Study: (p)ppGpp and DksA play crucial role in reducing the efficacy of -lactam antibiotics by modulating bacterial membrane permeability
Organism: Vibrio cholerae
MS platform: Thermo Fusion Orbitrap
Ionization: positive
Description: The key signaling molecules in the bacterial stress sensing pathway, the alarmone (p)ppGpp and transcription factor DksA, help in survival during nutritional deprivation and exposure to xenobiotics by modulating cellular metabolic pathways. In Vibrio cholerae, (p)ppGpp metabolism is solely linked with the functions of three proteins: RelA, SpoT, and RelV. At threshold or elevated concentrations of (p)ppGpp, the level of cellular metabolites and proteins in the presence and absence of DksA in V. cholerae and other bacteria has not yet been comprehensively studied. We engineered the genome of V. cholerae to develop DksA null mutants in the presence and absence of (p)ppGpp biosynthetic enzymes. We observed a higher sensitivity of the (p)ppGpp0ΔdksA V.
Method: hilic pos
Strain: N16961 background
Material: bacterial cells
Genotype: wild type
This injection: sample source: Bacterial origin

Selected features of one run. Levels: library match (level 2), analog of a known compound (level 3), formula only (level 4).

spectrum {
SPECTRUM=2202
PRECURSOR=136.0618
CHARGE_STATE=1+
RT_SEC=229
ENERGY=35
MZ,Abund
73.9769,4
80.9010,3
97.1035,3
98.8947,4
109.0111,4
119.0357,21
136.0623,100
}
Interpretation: The ion is C5H6N5+.
Peaks:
  m/z 119.0357 C5H3N4+ (loss of NH3)
  m/z 136.0623 C5H6N5+ (precursor)

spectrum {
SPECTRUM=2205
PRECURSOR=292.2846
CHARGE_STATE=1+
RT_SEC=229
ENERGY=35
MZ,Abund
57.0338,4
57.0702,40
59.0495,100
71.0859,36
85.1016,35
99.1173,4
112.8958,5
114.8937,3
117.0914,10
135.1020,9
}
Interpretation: C16H38NO3+; most likely C16H34O3 as [M+NH4]+. No structure assigned.
Peaks:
  m/z 57.0702 C4H9+
  m/z 59.0495 C3H7O+
  m/z 71.0859 C5H11+
  m/z 85.1016 C6H13+
  m/z 117.0914 C6H13O2+
  m/z 135.1020 C6H15O3+

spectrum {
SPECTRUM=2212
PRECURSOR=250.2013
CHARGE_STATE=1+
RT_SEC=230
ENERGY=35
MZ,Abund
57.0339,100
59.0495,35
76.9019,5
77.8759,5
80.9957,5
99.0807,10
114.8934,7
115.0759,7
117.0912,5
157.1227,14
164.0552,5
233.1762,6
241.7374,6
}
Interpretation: Best ion formula, uncertain: C12H28NO4+.
Ranked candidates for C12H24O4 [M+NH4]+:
  0.31 C=CCOCC(C)OCC(C)OCC(C)O
  0.05 2-[2-(2-prop-2-enoxypropoxy)propoxy]propan-1-ol, C=CCOC(C)COC(C)COC(C)CO
  0.64 none of these
Peaks:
  m/z 57.0339 C3H5O+
  m/z 59.0495 C3H7O+
  m/z 99.0807 C6H11O+
  m/z 115.0759 C6H11O2+
  m/z 117.0912 C6H13O2+
  m/z 157.1227 C9H17O2+ (loss of C3H11NO2)
  m/z 233.1762 C12H25O4+ (loss of NH3)

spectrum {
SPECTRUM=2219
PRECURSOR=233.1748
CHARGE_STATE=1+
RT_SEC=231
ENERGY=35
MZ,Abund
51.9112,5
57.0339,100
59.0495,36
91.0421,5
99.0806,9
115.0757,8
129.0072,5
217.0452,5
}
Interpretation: The ion is C12H25O4+.
Ranked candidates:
  0.15 C=CCOCC(C)OCC(C)OCC(C)O as [M+H]+
  0.05 Tetrapropylene glycol, CC(O)COC(C)COC(C)COC(C)CO as [M+H-H2O]+
  0.80 none of these
Peaks:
  m/z 57.0339 C3H5O+
  m/z 59.0495 C3H7O+
  m/z 99.0806 C6H11O+
  m/z 115.0757 C6H11O2+

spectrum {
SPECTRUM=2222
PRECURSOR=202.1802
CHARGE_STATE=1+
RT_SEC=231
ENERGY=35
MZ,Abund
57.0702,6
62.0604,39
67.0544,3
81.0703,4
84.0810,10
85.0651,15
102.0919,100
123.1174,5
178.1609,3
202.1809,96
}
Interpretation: [M+H]+ of 4-Hydroxy-1-(2-hydroxyethyl)-2,2,6,6-tetramethylpiperidine (C11H23NO2); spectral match. CC1(C)CC(O)CC(C)(C)N1CCO.
Peaks:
  m/z 57.0702 C4H9+
  m/z 62.0604 C2H8NO+
  m/z 67.0544 C5H7+
  m/z 81.0703 C6H9+
  m/z 84.0810 C5H10N+ tetrahydropyridinium (piperidine type)
  m/z 85.0651 C5H9O+
  m/z 102.0919 C5H12NO+
  m/z 123.1174 C9H15+ (loss of C2H9NO2)
  m/z 202.1809 C11H24NO2+ (precursor)

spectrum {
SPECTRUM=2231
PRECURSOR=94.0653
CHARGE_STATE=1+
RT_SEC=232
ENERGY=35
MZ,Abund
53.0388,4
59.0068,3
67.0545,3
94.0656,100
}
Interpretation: The ion is C6H8N+.
Peaks:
  m/z 53.0388 C4H5+ (loss of C2H3N)
  m/z 67.0545 C5H7+ (loss of HCN)
  m/z 94.0656 C6H8N+ (precursor)

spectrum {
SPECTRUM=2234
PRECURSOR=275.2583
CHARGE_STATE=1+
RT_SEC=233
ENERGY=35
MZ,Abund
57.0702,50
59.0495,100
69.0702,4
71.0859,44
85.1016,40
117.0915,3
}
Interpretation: C16H35O3+; most likely C16H34O3 as [M+H]+. No structure assigned.
Ranked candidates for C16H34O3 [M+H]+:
  0.11 1-(1-decoxypropan-2-yloxy)propan-2-ol, CCCCCCCCCCOCC(C)OCC(C)O
  0.08 CC(C)CCCC(C)CCOCC(C)OCC(C)O (in silico)
  0.81 none of these
Peaks:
  m/z 57.0702 C4H9+
  m/z 59.0495 C3H7O+
  m/z 71.0859 C5H11+
  m/z 85.1016 C6H13+

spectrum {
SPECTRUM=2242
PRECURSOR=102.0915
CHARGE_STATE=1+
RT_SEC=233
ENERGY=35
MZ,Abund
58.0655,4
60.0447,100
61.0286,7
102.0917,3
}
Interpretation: The ion is C5H12NO+. May be an in-source fragment.
Peaks:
  m/z 58.0655 C3H8N+ (loss of C2H4O)
  m/z 60.0447 C2H6NO+ (loss of C3H6)
  m/z 102.0917 C5H12NO+ (precursor)

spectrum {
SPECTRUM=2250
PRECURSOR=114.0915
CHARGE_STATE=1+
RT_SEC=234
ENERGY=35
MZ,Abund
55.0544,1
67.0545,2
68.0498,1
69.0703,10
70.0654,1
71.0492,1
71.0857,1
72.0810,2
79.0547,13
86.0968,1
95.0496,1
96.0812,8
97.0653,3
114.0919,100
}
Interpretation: The ion is C6H12NO+.
Peaks:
  m/z 55.0544 C4H7+ (loss of C2H5NO)
  m/z 67.0545 C5H7+ (loss of CH5NO)
  m/z 68.0498 C4H6N+ (loss of C2H6O)
  m/z 69.0703 C5H9+ (loss of CH3NO)
  m/z 70.0654 C4H8N+ (loss of C2H4O)
  m/z 71.0492 C4H7O+ (loss of C2H5N)
  m/z 71.0857 C5H11+ (loss of HNCO)
  m/z 72.0810 C4H10N+ (loss of C2H2O)
  m/z 79.0547 C6H7+ (loss of H2O + NH3)
  m/z 86.0968 C5H12N+ (loss of CO)
  m/z 96.0812 C6H10N+ (loss of H2O)
  m/z 97.0653 C6H9O+ (loss of NH3)
  m/z 114.0919 C6H12NO+ (precursor)

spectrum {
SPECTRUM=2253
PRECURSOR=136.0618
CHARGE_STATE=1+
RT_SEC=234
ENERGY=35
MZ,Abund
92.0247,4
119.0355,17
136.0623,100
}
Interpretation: The ion is C5H6N5+.
Peaks:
  m/z 92.0247 C4H2N3+ (loss of CH4N2)
  m/z 119.0355 C5H3N4+ (loss of NH3)
  m/z 136.0623 C5H6N5+ (precursor)

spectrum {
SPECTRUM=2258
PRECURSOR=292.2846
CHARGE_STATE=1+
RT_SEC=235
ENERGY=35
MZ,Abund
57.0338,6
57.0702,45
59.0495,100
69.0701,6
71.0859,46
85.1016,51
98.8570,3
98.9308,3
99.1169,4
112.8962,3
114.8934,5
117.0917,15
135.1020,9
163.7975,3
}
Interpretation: C16H38NO3+; most likely C16H34O3 as [M+NH4]+. No structure assigned.
Peaks:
  m/z 57.0338 C3H5O+
  m/z 57.0702 C4H9+
  m/z 59.0495 C3H7O+
  m/z 69.0701 C5H9+
  m/z 71.0859 C5H11+
  m/z 85.1016 C6H13+
  m/z 117.0917 C6H13O2+
  m/z 135.1020 C6H15O3+

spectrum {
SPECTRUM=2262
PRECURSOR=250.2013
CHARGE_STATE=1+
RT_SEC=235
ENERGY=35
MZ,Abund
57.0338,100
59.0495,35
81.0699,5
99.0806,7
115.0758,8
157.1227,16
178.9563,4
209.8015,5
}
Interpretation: Best ion formula, uncertain: C12H28NO4+.
Peaks:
  m/z 57.0338 C3H5O+
  m/z 59.0495 C3H7O+
  m/z 81.0699 C6H9+
  m/z 99.0806 C6H11O+
  m/z 115.0758 C6H11O2+
  m/z 157.1227 C9H17O2+ (loss of C3H11NO2)

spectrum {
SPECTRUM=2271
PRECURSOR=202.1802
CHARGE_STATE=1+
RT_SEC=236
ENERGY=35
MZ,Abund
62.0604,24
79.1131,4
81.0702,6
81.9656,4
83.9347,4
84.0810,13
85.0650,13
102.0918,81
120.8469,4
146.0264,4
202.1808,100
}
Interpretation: 4-Hydroxy-1-(2-hydroxyethyl)-2,2,6,6-tetramethylpiperidine, C11H23NO2, [M+H]+, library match (level 2). SMILES CC1(C)CC(O)CC(C)(C)N1CCO.
Peaks:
  m/z 62.0604 C2H8NO+
  m/z 81.0702 C6H9+
  m/z 84.0810 C5H10N+ tetrahydropyridinium (piperidine type)
  m/z 85.0650 C5H9O+
  m/z 102.0918 C5H12NO+
  m/z 202.1808 C11H24NO2+ (precursor)

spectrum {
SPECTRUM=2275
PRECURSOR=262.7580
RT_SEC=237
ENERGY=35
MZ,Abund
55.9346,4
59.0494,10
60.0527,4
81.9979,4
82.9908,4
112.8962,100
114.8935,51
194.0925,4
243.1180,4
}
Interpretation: Not annotated.

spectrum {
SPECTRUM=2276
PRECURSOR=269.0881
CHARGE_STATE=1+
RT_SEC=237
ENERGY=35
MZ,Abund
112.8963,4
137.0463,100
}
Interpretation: The ion is C10H13N4O5+.
Ranked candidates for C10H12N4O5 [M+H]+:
  0.15 Inosine, O=c1nc[nH]c2c1ncn2C1OC(CO)C(O)C1O
  0.06 Allopurinol riboside, OCC1OC(n2ncc3c(O)ncnc32)C(O)C1O
  0.79 none of these
Peaks:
  m/z 137.0463 C5H5N4O+

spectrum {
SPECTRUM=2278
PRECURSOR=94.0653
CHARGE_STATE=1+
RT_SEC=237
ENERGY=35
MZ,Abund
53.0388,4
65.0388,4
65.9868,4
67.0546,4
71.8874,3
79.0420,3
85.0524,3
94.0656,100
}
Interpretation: The ion is C6H8N+.
Peaks:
  m/z 53.0388 C4H5+ (loss of C2H3N)
  m/z 65.0388 C5H5+ (loss of CH3N)
  m/z 67.0546 C5H7+ (loss of HCN)
  m/z 79.0420 C5H5N+•
  m/z 94.0656 C6H8N+ (precursor)

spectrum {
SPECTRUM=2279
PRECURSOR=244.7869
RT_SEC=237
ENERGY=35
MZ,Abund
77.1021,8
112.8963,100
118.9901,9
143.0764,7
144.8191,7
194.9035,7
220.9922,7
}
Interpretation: No confident match or formula.

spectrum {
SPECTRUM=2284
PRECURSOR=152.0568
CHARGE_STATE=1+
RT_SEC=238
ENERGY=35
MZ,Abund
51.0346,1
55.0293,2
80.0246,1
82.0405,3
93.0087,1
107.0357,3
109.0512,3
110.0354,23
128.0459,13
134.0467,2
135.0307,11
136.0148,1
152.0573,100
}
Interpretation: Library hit: guanine; C5H5N5O; [M+H]+; Nc1nc2nc[nH]c2c(=O)[nH]1.
Peaks:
  m/z 109.0512 C4H5N4+ (loss of HNCO)
  m/z 110.0354 C4H4N3O+ (loss of CH2N2)
  m/z 134.0467 C5H4N5+ (loss of H2O)
  m/z 135.0307 C5H3N4O+ (loss of NH3)
  m/z 152.0573 C5H6N5O+ (precursor)

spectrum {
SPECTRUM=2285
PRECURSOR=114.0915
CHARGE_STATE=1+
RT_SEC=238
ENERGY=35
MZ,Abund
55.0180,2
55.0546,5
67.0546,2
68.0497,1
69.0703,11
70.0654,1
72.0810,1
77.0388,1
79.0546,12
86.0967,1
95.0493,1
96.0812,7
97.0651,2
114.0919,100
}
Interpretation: The ion is C6H12NO+.
Peaks:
  m/z 55.0180 C3H3O+ (loss of C3H9N)
  m/z 55.0546 C4H7+ (loss of C2H5NO)
  m/z 67.0546 C5H7+ (loss of CH5NO)
  m/z 68.0497 C4H6N+ (loss of C2H6O)
  m/z 69.0703 C5H9+ (loss of CH3NO)
  m/z 70.0654 C4H8N+ (loss of C2H4O)
  m/z 72.0810 C4H10N+ (loss of C2H2O)
  m/z 79.0546 C6H7+ (loss of H2O + NH3)
  m/z 86.0967 C5H12N+ (loss of CO)
  m/z 96.0812 C6H10N+ (loss of H2O)
  m/z 97.0651 C6H9O+ (loss of NH3)
  m/z 114.0919 C6H12NO+ (precursor)

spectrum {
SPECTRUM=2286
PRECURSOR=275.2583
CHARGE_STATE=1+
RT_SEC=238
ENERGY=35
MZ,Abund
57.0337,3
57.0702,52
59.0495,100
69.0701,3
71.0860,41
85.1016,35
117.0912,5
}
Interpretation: C16H35O3+; most likely C16H34O3 as [M+H]+. No structure assigned.
Ranked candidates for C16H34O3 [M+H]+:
  0.11 1-(1-decoxypropan-2-yloxy)propan-2-ol, CCCCCCCCCCOCC(C)OCC(C)O
  0.08 CC(C)CCCC(C)CCOCC(C)OCC(C)O (in silico)
  0.81 none of these
Peaks:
  m/z 57.0702 C4H9+
  m/z 59.0495 C3H7O+
  m/z 71.0860 C5H11+
  m/z 85.1016 C6H13+
  m/z 117.0912 C6H13O2+

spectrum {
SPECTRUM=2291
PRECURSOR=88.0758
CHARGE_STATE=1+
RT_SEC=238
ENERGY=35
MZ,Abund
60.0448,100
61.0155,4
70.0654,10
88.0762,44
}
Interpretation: C4H10NO+; most likely C4H9NO as [M+H]+. No structure assigned.
Ranked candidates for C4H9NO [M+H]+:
  0.12 N-ethylacetamide, CCNC(C)=O
  0.88 none of these
Peaks:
  m/z 60.0448 C2H6NO+ (loss of C2H4)
  m/z 70.0654 C4H8N+ (loss of H2O)
  m/z 88.0762 C4H10NO+ (precursor)

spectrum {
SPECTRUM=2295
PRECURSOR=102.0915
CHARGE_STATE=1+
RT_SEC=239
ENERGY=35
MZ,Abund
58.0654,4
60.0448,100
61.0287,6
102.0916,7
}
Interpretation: The ion is C5H12NO+. May be an in-source fragment.
Peaks:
  m/z 60.0448 C2H6NO+ (loss of C3H6)
  m/z 102.0916 C5H12NO+ (precursor)

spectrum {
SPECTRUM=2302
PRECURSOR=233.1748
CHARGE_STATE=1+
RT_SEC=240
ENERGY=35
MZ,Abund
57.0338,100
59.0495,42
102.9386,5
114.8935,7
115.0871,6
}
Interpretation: C12H25O4+; most likely C12H24O4 as [M+H]+. No structure assigned.
Peaks:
  m/z 57.0338 C3H5O+
  m/z 59.0495 C3H7O+

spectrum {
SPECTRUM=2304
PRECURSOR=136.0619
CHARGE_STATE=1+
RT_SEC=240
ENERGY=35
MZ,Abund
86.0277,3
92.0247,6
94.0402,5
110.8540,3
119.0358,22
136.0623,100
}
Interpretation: The ion is C5H6N5+.
Peaks:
  m/z 92.0247 C4H2N3+ (loss of CH4N2)
  m/z 94.0402 C4H4N3+ (loss of CH2N2)
  m/z 119.0358 C5H3N4+ (loss of NH3)
  m/z 136.0623 C5H6N5+ (precursor)

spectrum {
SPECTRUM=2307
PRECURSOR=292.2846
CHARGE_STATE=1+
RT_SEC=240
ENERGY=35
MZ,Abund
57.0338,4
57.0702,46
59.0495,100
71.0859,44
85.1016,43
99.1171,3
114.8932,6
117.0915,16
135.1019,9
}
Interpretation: C16H38NO3+; most likely C16H34O3 as [M+NH4]+. No structure assigned.
Peaks:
  m/z 57.0338 C3H5O+
  m/z 57.0702 C4H9+
  m/z 59.0495 C3H7O+
  m/z 71.0859 C5H11+
  m/z 85.1016 C6H13+
  m/z 117.0915 C6H13O2+
  m/z 135.1019 C6H15O3+

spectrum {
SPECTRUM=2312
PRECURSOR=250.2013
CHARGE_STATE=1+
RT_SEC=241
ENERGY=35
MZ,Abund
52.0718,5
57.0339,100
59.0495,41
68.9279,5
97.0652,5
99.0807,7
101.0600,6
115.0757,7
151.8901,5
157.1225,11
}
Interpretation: Best ion formula, uncertain: C12H28NO4+.
Peaks:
  m/z 57.0339 C3H5O+
  m/z 59.0495 C3H7O+
  m/z 97.0652 C6H9O+
  m/z 99.0807 C6H11O+
  m/z 101.0600 C5H9O2+
  m/z 115.0757 C6H11O2+
  m/z 157.1225 C9H17O2+ (loss of C3H11NO2)

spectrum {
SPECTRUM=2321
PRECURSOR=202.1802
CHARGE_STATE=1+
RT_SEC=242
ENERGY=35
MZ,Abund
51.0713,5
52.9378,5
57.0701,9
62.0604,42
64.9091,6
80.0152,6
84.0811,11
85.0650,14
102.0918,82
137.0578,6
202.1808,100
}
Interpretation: 4-Hydroxy-1-(2-hydroxyethyl)-2,2,6,6-tetramethylpiperidine, C11H23NO2, [M+H]+, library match (level 2). SMILES CC1(C)CC(O)CC(C)(C)N1CCO.
Peaks:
  m/z 57.0701 C4H9+
  m/z 62.0604 C2H8NO+
  m/z 84.0811 C5H10N+ tetrahydropyridinium (piperidine type)
  m/z 85.0650 C5H9O+
  m/z 102.0918 C5H12NO+
  m/z 202.1808 C11H24NO2+ (precursor)

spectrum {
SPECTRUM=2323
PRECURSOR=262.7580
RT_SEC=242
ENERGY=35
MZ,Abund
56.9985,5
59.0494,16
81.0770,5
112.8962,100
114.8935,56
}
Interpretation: No annotation.

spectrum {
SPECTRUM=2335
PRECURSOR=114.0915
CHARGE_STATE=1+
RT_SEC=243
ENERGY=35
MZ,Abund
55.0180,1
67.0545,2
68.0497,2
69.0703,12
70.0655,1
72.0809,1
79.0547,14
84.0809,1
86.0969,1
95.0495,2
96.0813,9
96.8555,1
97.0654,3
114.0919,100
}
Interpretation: The ion is C6H12NO+.
Peaks:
  m/z 55.0180 C3H3O+ (loss of C3H9N)
  m/z 67.0545 C5H7+ (loss of CH5NO)
  m/z 68.0497 C4H6N+ (loss of C2H6O)
  m/z 69.0703 C5H9+ (loss of CH3NO)
  m/z 70.0655 C4H8N+ (loss of C2H4O)
  m/z 72.0809 C4H10N+ (loss of C2H2O)
  m/z 79.0547 C6H7+ (loss of H2O + NH3)
  m/z 84.0809 C5H10N+ (loss of CH2O)
  m/z 86.0969 C5H12N+ (loss of CO)
  m/z 96.0813 C6H10N+ (loss of H2O)
  m/z 97.0654 C6H9O+ (loss of NH3)
  m/z 114.0919 C6H12NO+ (precursor)

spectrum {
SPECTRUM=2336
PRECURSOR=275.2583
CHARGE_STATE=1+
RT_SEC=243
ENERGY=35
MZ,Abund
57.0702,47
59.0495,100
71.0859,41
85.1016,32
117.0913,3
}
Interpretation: C16H35O3+; most likely C16H34O3 as [M+H]+. No structure assigned.
Ranked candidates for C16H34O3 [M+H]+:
  0.11 1-(1-decoxypropan-2-yloxy)propan-2-ol, CCCCCCCCCCOCC(C)OCC(C)O
  0.08 CC(C)CCCC(C)CCOCC(C)OCC(C)O (in silico)
  0.81 none of these
Peaks:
  m/z 57.0702 C4H9+
  m/z 59.0495 C3H7O+
  m/z 71.0859 C5H11+
  m/z 85.1016 C6H13+

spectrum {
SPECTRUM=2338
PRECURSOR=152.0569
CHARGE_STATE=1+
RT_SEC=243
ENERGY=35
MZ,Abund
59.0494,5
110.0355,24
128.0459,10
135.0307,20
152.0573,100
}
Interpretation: The ion is C5H6N5O+.
Peaks:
  m/z 110.0355 C4H4N3O+ (loss of CH2N2)
  m/z 135.0307 C5H3N4O+ (loss of NH3)
  m/z 152.0573 C5H6N5O+ (precursor)

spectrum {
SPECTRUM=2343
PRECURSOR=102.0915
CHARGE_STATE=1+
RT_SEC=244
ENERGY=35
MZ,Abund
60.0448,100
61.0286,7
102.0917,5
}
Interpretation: The ion is C5H12NO+. May be an in-source fragment.
Peaks:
  m/z 60.0448 C2H6NO+ (loss of C3H6)
  m/z 102.0917 C5H12NO+ (precursor)

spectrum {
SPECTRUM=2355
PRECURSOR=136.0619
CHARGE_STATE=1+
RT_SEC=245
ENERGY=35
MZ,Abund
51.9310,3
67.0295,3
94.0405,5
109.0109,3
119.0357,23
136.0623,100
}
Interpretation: The ion is C5H6N5+.
Peaks:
  m/z 67.0295 C3H3N2+ (loss of C2H3N3)
  m/z 94.0405 C4H4N3+ (loss of CH2N2)
  m/z 119.0357 C5H3N4+ (loss of NH3)
  m/z 136.0623 C5H6N5+ (precursor)
